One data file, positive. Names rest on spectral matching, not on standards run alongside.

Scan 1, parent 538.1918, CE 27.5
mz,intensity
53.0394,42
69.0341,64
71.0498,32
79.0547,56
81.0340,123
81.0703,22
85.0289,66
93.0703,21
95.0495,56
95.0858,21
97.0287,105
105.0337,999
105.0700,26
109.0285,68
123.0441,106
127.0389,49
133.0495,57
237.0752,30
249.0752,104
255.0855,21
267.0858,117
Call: Ion C25H32NO12+, likely [M+NH4]+ of C25H28O12; structure open. (p = 0.96).
Peak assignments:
  267.0858 = C13H15O6+
  249.0752 = C13H13O5+
  133.0495 = C5H9O4+
  127.0389 = C6H7O3+
  123.0441 = C7H7O2+
  109.0285 = C6H5O2+
  105.0337 = C7H5O+
  97.0287 = C5H5O2+
  95.0495 = C6H7O+
  85.0289 = C4H5O2+
  81.0340 = C5H5O+
  79.0547 = C6H7+
  69.0341 = C4H5O+
  53.0394 = C4H5+

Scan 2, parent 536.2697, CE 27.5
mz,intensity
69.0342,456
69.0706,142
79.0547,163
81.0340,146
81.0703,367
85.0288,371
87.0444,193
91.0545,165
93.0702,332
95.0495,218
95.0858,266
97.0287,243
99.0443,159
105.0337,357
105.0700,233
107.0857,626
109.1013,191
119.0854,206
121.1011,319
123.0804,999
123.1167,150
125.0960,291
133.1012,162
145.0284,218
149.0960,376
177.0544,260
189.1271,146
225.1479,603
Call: Ion C24H42NO12+, likely [M+NH4]+ of C24H38O12; structure open. (p = 0.94).
Peak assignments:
  225.1479 = C13H21O3+
  189.1271 = C13H17O+
  177.0544 = C10H9O3+
  149.0960 = C10H13O+
  145.0284 = C9H5O2+
  133.1012 = C10H13+
  125.0960 = C8H13O+
  123.1167 = C9H15+
  123.0804 = C8H11O+
  121.1011 = C9H13+
  119.0854 = C9H11+
  109.1013 = C8H13+
  107.0857 = C8H11+
  105.0700 = C8H9+
  105.0337 = C7H5O+
  99.0443 = C5H7O2+
  97.0287 = C5H5O2+
  95.0858 = C7H11+
  95.0495 = C6H7O+
  93.0702 = C7H9+
  91.0545 = C7H7+
  87.0444 = C4H7O2+
  85.0288 = C4H5O2+
  81.0703 = C6H9+
  81.0340 = C5H5O+
  79.0547 = C6H7+
  69.0706 = C5H9+
  69.0342 = C4H5O+
Chance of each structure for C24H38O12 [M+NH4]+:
  CC(=O)C=CC12OC1(C)CC(OC1OC(COC3OCC(O)(CO)C3O)C(O)C(O)C1O)CC2(C)C, p=0.22
  CC(=O)C=CC12OC(CC1(C)C)CC2(C)OC1OC(COC2OCC(O)(CO)C2O)C(O)C(O)C1O (in silico), p=0.03
  something else, p=0.75

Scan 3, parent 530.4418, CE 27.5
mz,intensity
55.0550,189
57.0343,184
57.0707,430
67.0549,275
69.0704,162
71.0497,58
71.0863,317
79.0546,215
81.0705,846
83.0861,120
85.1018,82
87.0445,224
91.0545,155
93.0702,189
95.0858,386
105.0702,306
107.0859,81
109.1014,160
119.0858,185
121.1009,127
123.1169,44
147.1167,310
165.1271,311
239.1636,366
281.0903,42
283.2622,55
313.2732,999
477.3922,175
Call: Ion C30H60NO6+, likely [M+NH4]+ of C30H56O6; structure open. Class: Glycerolipids. (p = 0.97).
Peak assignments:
  313.2732 = C19H37O3+
  239.1636 = C14H23O3+
  165.1271 = C11H17O+
  147.1167 = C11H15+
  123.1169 = C9H15+
  121.1009 = C9H13+
  119.0858 = C9H11+
  109.1014 = C8H13+
  107.0859 = C8H11+
  105.0702 = C8H9+
  95.0858 = C7H11+
  93.0702 = C7H9+
  91.0545 = C7H7+
  87.0445 = C4H7O2+
  85.1018 = C6H13+
  83.0861 = C6H11+
  81.0705 = C6H9+
  79.0546 = C6H7+
  71.0863 = C5H11+
  71.0497 = C4H7O+
  69.0704 = C5H9+
  67.0549 = C5H7+
  57.0707 = C4H9+
  57.0343 = C3H5O+
  55.0550 = C4H7+

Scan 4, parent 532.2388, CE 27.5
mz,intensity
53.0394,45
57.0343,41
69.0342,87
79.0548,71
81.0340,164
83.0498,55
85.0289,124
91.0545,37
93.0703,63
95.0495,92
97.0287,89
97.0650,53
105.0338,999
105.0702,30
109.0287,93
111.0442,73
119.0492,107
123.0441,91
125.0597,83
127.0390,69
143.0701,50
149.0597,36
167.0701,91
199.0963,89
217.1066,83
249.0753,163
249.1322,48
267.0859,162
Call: Ion C24H38NO12+, likely [M+NH4]+ of C24H34O12; structure open. (p = 0.99).
Peak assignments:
  267.0859 = C13H15O6+
  249.0753 = C13H13O5+
  217.1066 = C10H17O5+
  199.0963 = C10H15O4+
  167.0701 = C9H11O3+
  143.0701 = C7H11O3+
  127.0390 = C6H7O3+
  125.0597 = C7H9O2+
  123.0441 = C7H7O2+
  119.0492 = C8H7O+
  111.0442 = C6H7O2+
  109.0287 = C6H5O2+
  105.0338 = C7H5O+
  97.0650 = C6H9O+
  97.0287 = C5H5O2+
  95.0495 = C6H7O+
  93.0703 = C7H9+
  85.0289 = C4H5O2+
  83.0498 = C5H7O+
  81.0340 = C5H5O+
  79.0548 = C6H7+
  69.0342 = C4H5O+
  57.0343 = C3H5O+
  53.0394 = C4H5+

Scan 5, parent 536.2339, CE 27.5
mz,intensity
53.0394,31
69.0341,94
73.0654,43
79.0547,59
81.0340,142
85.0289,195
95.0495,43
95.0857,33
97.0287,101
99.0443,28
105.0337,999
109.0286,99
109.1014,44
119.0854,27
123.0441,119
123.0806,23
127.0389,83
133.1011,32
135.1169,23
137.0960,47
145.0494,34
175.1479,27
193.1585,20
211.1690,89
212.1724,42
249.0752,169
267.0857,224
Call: Best ion formula, uncertain: C23H38NO13+. (p = 0.83).
Peak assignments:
  267.0857 = C13H15O6+
  249.0752 = C13H13O5+
  211.1690 = C13H23O2+
  137.0960 = C9H13O+
  127.0389 = C6H7O3+
  123.0441 = C7H7O2+
  109.1014 = C8H13+
  109.0286 = C6H5O2+
  105.0337 = C7H5O+
  97.0287 = C5H5O2+
  95.0495 = C6H7O+
  85.0289 = C4H5O2+
  81.0340 = C5H5O+
  79.0547 = C6H7+
  73.0654 = C4H9O+
  69.0341 = C4H5O+

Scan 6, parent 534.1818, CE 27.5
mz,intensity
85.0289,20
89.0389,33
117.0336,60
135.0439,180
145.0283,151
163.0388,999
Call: Ion C22H32NO14+, likely [M+NH4]+ of C22H28O14; structure open. (p = 0.99).
Peak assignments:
  163.0388 = C9H7O3+
  145.0283 = C9H5O2+
  135.0439 = C8H7O2+
  117.0336 = C8H5O+
Chance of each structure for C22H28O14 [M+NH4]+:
  O=C(C=Cc1ccc(OC2OC(CO)C(O)C(O)C2O)c(O)c1)OC1CC(O)(C(=O)O)CC(O)C1O, p=0.06
  4-O-(4-O-glucopyranosylcaffeoyl)quinic acid, O=C(C=Cc1ccc(OC2OC(CO)C(O)C(O)C2O)c(O)c1)OC1C(O)CC(O)(C(=O)O)CC1O, p=0.05
  O=C(C=Cc1ccc(O)c(O)c1)OC1CC(O)(C(=O)O)CC(O)C1OC1OC(CO)C(O)C(O)C1O (in silico), p=0.03
  something else, p=0.86

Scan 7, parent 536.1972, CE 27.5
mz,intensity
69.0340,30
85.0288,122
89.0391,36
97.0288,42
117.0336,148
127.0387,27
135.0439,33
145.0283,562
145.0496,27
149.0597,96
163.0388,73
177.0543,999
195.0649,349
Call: Level 2: Arillatose B | C22H30O14 | [M+NH4]+ | COc1cc(C=CC(=O)OCC2OC(OC3(CO)OC(CO)C(O)C3O)C(O)C(O)C2O)ccc1O Isomers are not excluded. Compound class: Phenylpropanoids and polyketides / Cinnamic acids and derivatives. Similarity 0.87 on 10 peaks.
Peak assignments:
  177.0543 = C10H9O3+
  163.0388 = C9H7O3+
  149.0597 = C9H9O2+
  145.0496 = C6H9O4+
  145.0283 = C9H5O2+
  135.0439 = C8H7O2+
  127.0387 = C6H7O3+
  117.0336 = C8H5O+
  97.0288 = C5H5O2+
  89.0391 = C7H5+
  85.0288 = C4H5O2+
  69.0340 = C4H5O+

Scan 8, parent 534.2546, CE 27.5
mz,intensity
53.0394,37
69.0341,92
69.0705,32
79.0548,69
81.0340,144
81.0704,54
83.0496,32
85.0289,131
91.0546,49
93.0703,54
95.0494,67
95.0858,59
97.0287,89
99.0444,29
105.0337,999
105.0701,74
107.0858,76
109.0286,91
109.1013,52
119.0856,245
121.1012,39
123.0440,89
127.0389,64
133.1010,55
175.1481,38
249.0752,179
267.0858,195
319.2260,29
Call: Ion C24H40NO12+, likely [M+NH4]+ of C24H36O12; structure open. (p = 0.90).
Peak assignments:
  267.0858 = C13H15O6+
  249.0752 = C13H13O5+
  133.1010 = C10H13+
  127.0389 = C6H7O3+
  123.0440 = C7H7O2+
  119.0856 = C9H11+
  109.1013 = C8H13+
  109.0286 = C6H5O2+
  107.0858 = C8H11+
  105.0701 = C8H9+
  105.0337 = C7H5O+
  97.0287 = C5H5O2+
  95.0858 = C7H11+
  95.0494 = C6H7O+
  93.0703 = C7H9+
  91.0546 = C7H7+
  85.0289 = C4H5O2+
  81.0704 = C6H9+
  81.0340 = C5H5O+
  79.0548 = C6H7+
  69.0341 = C4H5O+

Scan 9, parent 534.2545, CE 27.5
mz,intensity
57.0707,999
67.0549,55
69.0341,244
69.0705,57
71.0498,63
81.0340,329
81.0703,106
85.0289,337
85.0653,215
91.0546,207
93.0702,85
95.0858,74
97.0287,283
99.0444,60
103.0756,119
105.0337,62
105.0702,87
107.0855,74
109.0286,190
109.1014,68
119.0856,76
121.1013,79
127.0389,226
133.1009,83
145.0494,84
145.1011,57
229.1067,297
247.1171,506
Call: Ion C24H40NO12+, likely [M+NH4]+ of C24H36O12; structure open. (p = 0.99).
Peak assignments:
  247.1171 = C11H19O6+
  229.1067 = C11H17O5+
  145.1011 = C11H13+
  145.0494 = C6H9O4+
  133.1009 = C10H13+
  127.0389 = C6H7O3+
  121.1013 = C9H13+
  119.0856 = C9H11+
  109.1014 = C8H13+
  109.0286 = C6H5O2+
  107.0855 = C8H11+
  105.0702 = C8H9+
  105.0337 = C7H5O+
  103.0756 = C5H11O2+
  99.0444 = C5H7O2+
  97.0287 = C5H5O2+
  95.0858 = C7H11+
  93.0702 = C7H9+
  91.0546 = C7H7+
  85.0653 = C5H9O+
  85.0289 = C4H5O2+
  81.0703 = C6H9+
  81.0340 = C5H5O+
  71.0498 = C4H7O+
  69.0705 = C5H9+
  69.0341 = C4H5O+
  67.0549 = C5H7+
  57.0707 = C4H9+

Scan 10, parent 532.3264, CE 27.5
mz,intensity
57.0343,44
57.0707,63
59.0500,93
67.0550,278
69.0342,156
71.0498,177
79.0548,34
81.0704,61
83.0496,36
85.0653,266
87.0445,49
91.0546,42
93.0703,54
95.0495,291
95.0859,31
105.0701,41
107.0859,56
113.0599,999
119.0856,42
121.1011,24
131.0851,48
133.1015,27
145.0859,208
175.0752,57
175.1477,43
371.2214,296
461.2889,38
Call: Ion C30H46NO7+, likely [M+NH4]+ of C30H42O7; structure open. (p = 0.99).
Peak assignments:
  371.2214 = C23H31O4+
  175.1477 = C13H19+
  175.0752 = C11H11O2+
  145.0859 = C7H13O3+
  131.0851 = C10H11+
  119.0856 = C9H11+
  113.0599 = C6H9O2+
  107.0859 = C8H11+
  105.0701 = C8H9+
  95.0495 = C6H7O+
  93.0703 = C7H9+
  91.0546 = C7H7+
  87.0445 = C4H7O2+
  85.0653 = C5H9O+
  81.0704 = C6H9+
  71.0498 = C4H7O+
  69.0342 = C4H5O+
  67.0550 = C5H7+
  59.0500 = C3H7O+
  57.0707 = C4H9+
  57.0343 = C3H5O+
Chance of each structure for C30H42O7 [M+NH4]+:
  COC1CC(OC2CCC3(C)C(CCC45OC46CC=C(C4=CC(=O)OC4)C6(C)CCC35)C2)OC(C)C1O, p=0.25
  something else, p=0.75

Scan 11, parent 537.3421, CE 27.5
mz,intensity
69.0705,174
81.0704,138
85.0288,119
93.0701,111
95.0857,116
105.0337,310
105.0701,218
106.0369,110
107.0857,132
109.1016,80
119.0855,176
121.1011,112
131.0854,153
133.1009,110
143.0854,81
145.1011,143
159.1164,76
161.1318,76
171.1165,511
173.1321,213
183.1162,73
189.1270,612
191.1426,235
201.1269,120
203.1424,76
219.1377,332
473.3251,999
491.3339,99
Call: Ion C30H49O8+, likely [M+H]+ of C30H48O8; structure open. (p = 0.87).
Peak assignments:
  473.3251 = C29H45O5+ (CH2O2 + H2O lost)
  219.1377 = C14H19O2+
  203.1424 = C14H19O+
  201.1269 = C14H17O+
  191.1426 = C13H19O+
  189.1270 = C13H17O+
  183.1162 = C14H15+
  173.1321 = C13H17+
  171.1165 = C13H15+
  161.1318 = C12H17+
  159.1164 = C12H15+
  145.1011 = C11H13+
  143.0854 = C11H11+
  133.1009 = C10H13+
  131.0854 = C10H11+
  121.1011 = C9H13+
  119.0855 = C9H11+
  109.1016 = C8H13+
  107.0857 = C8H11+
  105.0701 = C8H9+
  105.0337 = C7H5O+
  95.0857 = C7H11+
  93.0701 = C7H9+
  85.0288 = C4H5O2+
  81.0704 = C6H9+
  69.0705 = C5H9+

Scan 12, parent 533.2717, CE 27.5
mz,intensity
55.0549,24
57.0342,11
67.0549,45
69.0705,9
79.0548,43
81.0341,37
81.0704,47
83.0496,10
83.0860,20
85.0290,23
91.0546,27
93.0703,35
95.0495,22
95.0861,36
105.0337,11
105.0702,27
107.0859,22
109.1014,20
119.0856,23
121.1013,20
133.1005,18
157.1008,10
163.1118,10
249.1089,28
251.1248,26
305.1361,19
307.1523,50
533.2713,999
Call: Ion C27H42NaO9+, likely [M+Na]+ of C27H42O9; structure open. (p = 0.93).
Peak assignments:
  533.2713 = precursor
  307.1523 = C15H24NaO5+
  305.1361 = C15H22NaO5+
  251.1248 = C12H20NaO4+
  163.1118 = C11H15O+
  157.1008 = C12H13+
  133.1005 = C10H13+
  121.1013 = C9H13+
  119.0856 = C9H11+
  109.1014 = C8H13+
  107.0859 = C8H11+
  105.0702 = C8H9+
  105.0337 = C7H5O+
  95.0861 = C7H11+
  95.0495 = C6H7O+
  93.0703 = C7H9+
  91.0546 = C7H7+
  85.0290 = C4H5O2+
  83.0860 = C6H11+
  83.0496 = C5H7O+
  81.0704 = C6H9+
  81.0341 = C5H5O+
  79.0548 = C6H7+
  69.0705 = C5H9+
  67.0549 = C5H7+
  57.0342 = C3H5O+
  55.0549 = C4H7+

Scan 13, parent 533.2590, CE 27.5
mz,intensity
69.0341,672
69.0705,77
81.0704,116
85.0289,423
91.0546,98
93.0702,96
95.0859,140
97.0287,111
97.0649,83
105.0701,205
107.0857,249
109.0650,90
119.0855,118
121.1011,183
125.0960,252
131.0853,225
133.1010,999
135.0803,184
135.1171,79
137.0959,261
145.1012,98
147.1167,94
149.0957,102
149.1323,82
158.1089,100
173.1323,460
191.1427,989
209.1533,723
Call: Composition C25H41O12+; not identified further. Class: Fatty Acyls. (p = 1.00).
Peak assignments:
  209.1533 = C13H21O2+
  191.1427 = C13H19O+
  173.1323 = C13H17+
  158.1089 = C12H14+•
  149.1323 = C11H17+
  149.0957 = C10H13O+
  147.1167 = C11H15+
  145.1012 = C11H13+
  137.0959 = C9H13O+
  135.1171 = C10H15+
  135.0803 = C9H11O+
  133.1010 = C10H13+
  131.0853 = C10H11+
  125.0960 = C8H13O+
  121.1011 = C9H13+
  119.0855 = C9H11+
  109.0650 = C7H9O+
  107.0857 = C8H11+
  105.0701 = C8H9+
  97.0649 = C6H9O+
  97.0287 = C5H5O2+
  95.0859 = C7H11+
  93.0702 = C7H9+
  91.0546 = C7H7+
  85.0289 = C4H5O2+
  81.0704 = C6H9+
  69.0705 = C5H9+
  69.0341 = C4H5O+

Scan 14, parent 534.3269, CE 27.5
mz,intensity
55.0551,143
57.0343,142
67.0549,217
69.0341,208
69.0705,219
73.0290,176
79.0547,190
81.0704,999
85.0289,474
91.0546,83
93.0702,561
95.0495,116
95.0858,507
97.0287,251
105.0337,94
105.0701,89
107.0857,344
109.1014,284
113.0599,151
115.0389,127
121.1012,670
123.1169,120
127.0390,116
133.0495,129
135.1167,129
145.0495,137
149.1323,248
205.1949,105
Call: Ion C26H48NO10+, likely [M+NH4]+ of C26H44O10; structure open. (p = 0.97).
Peak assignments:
  205.1949 = C15H25+
  149.1323 = C11H17+
  145.0495 = C6H9O4+
  135.1167 = C10H15+
  133.0495 = C5H9O4+
  127.0390 = C6H7O3+
  123.1169 = C9H15+
  121.1012 = C9H13+
  115.0389 = C5H7O3+
  113.0599 = C6H9O2+
  109.1014 = C8H13+
  107.0857 = C8H11+
  105.0701 = C8H9+
  105.0337 = C7H5O+
  97.0287 = C5H5O2+
  95.0858 = C7H11+
  95.0495 = C6H7O+
  93.0702 = C7H9+
  91.0546 = C7H7+
  85.0289 = C4H5O2+
  81.0704 = C6H9+
  79.0547 = C6H7+
  73.0290 = C3H5O2+
  69.0705 = C5H9+
  69.0341 = C4H5O+
  67.0549 = C5H7+
  57.0343 = C3H5O+
  55.0551 = C4H7+
Chance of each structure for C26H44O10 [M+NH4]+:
  CC1CCC(C(C)(C)OC2OC(COC3OCC(O)C(O)C3O)C(O)C(O)C2O)CC2=C1CCC2C, p=0.10
  something else, p=0.90

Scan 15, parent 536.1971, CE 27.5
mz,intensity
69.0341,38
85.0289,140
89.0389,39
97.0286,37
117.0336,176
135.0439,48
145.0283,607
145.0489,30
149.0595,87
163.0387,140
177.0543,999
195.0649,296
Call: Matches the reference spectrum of Arillatose B. Formula C22H30O14, ion [M+NH4]+, structure COc1cc(C=CC(=O)OCC2OC(OC3(CO)OC(CO)C(O)C3O)C(O)C(O)C2O)ccc1O. A positional isomer or stereoisomer could give the same spectrum. Compound class: Cinnamic acids and derivatives. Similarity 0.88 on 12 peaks.
Peak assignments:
  177.0543 = C10H9O3+
  163.0387 = C9H7O3+
  149.0595 = C9H9O2+
  145.0489 = C6H9O4+
  145.0283 = C9H5O2+
  135.0439 = C8H7O2+
  117.0336 = C8H5O+
  97.0286 = C5H5O2+
  89.0389 = C7H5+
  85.0289 = C4H5O2+
  69.0341 = C4H5O+

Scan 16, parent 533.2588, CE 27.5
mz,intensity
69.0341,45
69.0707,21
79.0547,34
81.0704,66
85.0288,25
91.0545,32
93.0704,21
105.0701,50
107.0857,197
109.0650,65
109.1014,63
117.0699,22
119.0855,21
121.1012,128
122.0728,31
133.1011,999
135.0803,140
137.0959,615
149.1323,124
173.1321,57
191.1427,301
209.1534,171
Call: Composition C25H41O12+; not identified further. Class: Fatty Acyls. (p = 1.00).
Peak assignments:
  209.1534 = C13H21O2+
  191.1427 = C13H19O+
  173.1321 = C13H17+
  149.1323 = C11H17+
  137.0959 = C9H13O+
  135.0803 = C9H11O+
  133.1011 = C10H13+
  121.1012 = C9H13+
  109.1014 = C8H13+
  109.0650 = C7H9O+
  107.0857 = C8H11+
  105.0701 = C8H9+
  81.0704 = C6H9+
  69.0341 = C4H5O+

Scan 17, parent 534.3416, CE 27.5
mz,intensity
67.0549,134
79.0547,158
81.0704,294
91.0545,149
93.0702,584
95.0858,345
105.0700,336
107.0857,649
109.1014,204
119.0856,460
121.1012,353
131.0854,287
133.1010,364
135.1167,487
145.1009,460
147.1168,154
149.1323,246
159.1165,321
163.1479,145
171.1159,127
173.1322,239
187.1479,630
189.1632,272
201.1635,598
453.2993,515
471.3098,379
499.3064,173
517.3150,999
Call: Best ion formula, uncertain: C30H48NO7+. Class: Prenol lipids. (p = 0.89).
Peak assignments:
  517.3150 = C30H45O7+ (NH3 lost)
  499.3064 = C30H43O6+ (H2O + NH3 lost)
  471.3098 = C29H43O5+ (CH5NO2 lost)
  453.2993 = C29H41O4+ (CH7NO3 lost)
  201.1635 = C15H21+
  189.1632 = C14H21+
  187.1479 = C14H19+
  173.1322 = C13H17+
  163.1479 = C12H19+
  159.1165 = C12H15+
  149.1323 = C11H17+
  147.1168 = C11H15+
  145.1009 = C11H13+
  135.1167 = C10H15+
  133.1010 = C10H13+
  131.0854 = C10H11+
  121.1012 = C9H13+
  119.0856 = C9H11+
  109.1014 = C8H13+
  107.0857 = C8H11+
  105.0700 = C8H9+
  95.0858 = C7H11+
  93.0702 = C7H9+
  91.0545 = C7H7+
  81.0704 = C6H9+
  79.0547 = C6H7+
  67.0549 = C5H7+

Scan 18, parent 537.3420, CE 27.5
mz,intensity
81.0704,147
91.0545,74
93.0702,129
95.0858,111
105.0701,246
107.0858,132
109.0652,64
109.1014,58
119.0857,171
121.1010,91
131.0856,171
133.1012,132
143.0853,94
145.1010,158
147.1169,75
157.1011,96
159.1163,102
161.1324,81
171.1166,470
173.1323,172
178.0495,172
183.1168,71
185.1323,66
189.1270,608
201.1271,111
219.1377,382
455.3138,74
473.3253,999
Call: Ion C30H49O8+, likely [M+H]+ of C30H48O8; structure open. (p = 0.88).
Peak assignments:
  473.3253 = C29H45O5+ (CH2O2 + H2O lost)
  219.1377 = C14H19O2+
  201.1271 = C14H17O+
  189.1270 = C13H17O+
  185.1323 = C14H17+
  183.1168 = C14H15+
  173.1323 = C13H17+
  171.1166 = C13H15+
  161.1324 = C12H17+
  159.1163 = C12H15+
  157.1011 = C12H13+
  147.1169 = C11H15+
  145.1010 = C11H13+
  143.0853 = C11H11+
  133.1012 = C10H13+
  131.0856 = C10H11+
  121.1010 = C9H13+
  119.0857 = C9H11+
  109.1014 = C8H13+
  109.0652 = C7H9O+
  107.0858 = C8H11+
  105.0701 = C8H9+
  95.0858 = C7H11+
  93.0702 = C7H9+
  91.0545 = C7H7+
  81.0704 = C6H9+

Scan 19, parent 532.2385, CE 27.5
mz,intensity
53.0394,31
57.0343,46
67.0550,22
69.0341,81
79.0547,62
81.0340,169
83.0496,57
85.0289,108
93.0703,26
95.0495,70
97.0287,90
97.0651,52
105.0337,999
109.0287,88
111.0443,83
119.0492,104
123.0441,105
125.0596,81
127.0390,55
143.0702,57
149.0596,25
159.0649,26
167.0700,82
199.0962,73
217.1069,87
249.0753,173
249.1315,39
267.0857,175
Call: Ion C24H38NO12+, likely [M+NH4]+ of C24H34O12; structure open. (p = 0.99).
Peak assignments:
  267.0857 = C13H15O6+
  249.0753 = C13H13O5+
  217.1069 = C10H17O5+
  199.0962 = C10H15O4+
  167.0700 = C9H11O3+
  143.0702 = C7H11O3+
  127.0390 = C6H7O3+
  125.0596 = C7H9O2+
  123.0441 = C7H7O2+
  119.0492 = C8H7O+
  111.0443 = C6H7O2+
  109.0287 = C6H5O2+
  105.0337 = C7H5O+
  97.0651 = C6H9O+
  97.0287 = C5H5O2+
  95.0495 = C6H7O+
  85.0289 = C4H5O2+
  83.0496 = C5H7O+
  81.0340 = C5H5O+
  79.0547 = C6H7+
  69.0341 = C4H5O+
  57.0343 = C3H5O+

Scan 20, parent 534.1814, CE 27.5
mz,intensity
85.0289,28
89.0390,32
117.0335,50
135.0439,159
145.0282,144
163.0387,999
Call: Ion C22H32NO14+, likely [M+NH4]+ of C22H28O14; structure open. (p = 0.99).
Peak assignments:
  163.0387 = C9H7O3+
  145.0282 = C9H5O2+
  135.0439 = C8H7O2+
  117.0335 = C8H5O+
Chance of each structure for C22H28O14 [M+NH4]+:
  O=C(C=Cc1ccc(OC2OC(CO)C(O)C(O)C2O)c(O)c1)OC1CC(O)(C(=O)O)CC(O)C1O, p=0.06
  4-O-(4-O-glucopyranosylcaffeoyl)quinic acid, O=C(C=Cc1ccc(OC2OC(CO)C(O)C(O)C2O)c(O)c1)OC1C(O)CC(O)(C(=O)O)CC1O, p=0.05
  O=C(C=Cc1ccc(O)c(O)c1)OC1CC(O)(C(=O)O)CC(O)C1OC1OC(CO)C(O)C(O)C1O (in silico), p=0.03
  something else, p=0.86

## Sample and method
Source given for the study: Prunus persica
Mass spectrometer: Q Exactive
Title: Reference metabolome of Prunus persica, several tissues, redundant spectra removed
